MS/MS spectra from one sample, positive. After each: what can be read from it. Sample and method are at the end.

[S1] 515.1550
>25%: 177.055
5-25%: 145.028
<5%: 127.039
Best ion formula, uncertain: C26H27O11+. Estimated probability 0.90. RT = 11.6 min

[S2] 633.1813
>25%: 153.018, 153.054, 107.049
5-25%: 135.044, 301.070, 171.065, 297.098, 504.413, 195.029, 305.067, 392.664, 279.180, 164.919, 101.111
C30H33O15+; most likely C30H32O15 as [M+H]+. No structure assigned. Estimated probability 0.90. RT = 10.6 min

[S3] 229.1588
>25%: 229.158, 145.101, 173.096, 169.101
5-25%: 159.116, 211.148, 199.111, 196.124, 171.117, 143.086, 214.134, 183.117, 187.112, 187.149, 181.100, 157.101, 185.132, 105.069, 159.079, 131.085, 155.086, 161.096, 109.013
Main product ions: 173.096 C12H13O+, 145.101 C11H13+. The ion is C16H21O+. Estimated probability 1.00. RT = 10.9 min

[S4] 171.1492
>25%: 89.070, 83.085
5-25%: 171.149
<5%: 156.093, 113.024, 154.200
Fragment formulas: 89.070 C3H9N2O+, 83.085 C6H11+. C9H19N2O+; most likely C9H18N2O as [M+H]+. No structure assigned. Estimated probability 0.95. RT = 10.9 min.
Ranked candidates for C9H18N2O [M+H]+: 39% 1-Cyclohexyl-3-ethylurea, CCNC(=O)NC1CCCCC1; 3% 3-Cyclohexyl-1,1-dimethylurea, CN(C)C(=O)NC1CCCCC1; 58% none of these

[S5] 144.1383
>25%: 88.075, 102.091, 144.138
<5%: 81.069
C8H18NO+; most likely C8H17NO as [M+H]+. No structure assigned. Estimated probability 0.95. RT = 12.0 min.
Ranked candidates for C8H17NO [M+H]+: 13% Octanamide, CCCCCCCC(N)=O; 87% none of these

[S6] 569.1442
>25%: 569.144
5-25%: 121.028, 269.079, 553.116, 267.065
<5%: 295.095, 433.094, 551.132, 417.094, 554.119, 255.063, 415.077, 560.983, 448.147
Fragments: 269.079 C16H13O4+, 121.028 C7H5O2+. The ion is C32H25O10+. Estimated probability 0.98. RT = 10.6 min

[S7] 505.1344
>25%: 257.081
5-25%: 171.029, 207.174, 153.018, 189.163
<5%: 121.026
The ion is C24H25O12+. Estimated probability 1.00. RT = 11.4 min

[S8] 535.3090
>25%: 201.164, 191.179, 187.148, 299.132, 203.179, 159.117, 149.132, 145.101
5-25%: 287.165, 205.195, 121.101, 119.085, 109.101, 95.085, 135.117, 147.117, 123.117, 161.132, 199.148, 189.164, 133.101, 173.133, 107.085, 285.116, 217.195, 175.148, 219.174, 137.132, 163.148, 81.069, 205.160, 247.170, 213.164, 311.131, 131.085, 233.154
Best formula C30H46O6S as [M+H]+; not identified further. RT = 10.7 min

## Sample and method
MS platform: Orbitrap Fusion
Run type: pooled QC
Method: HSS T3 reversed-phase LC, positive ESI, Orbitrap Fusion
Title: Sorghum Root Metabolomics
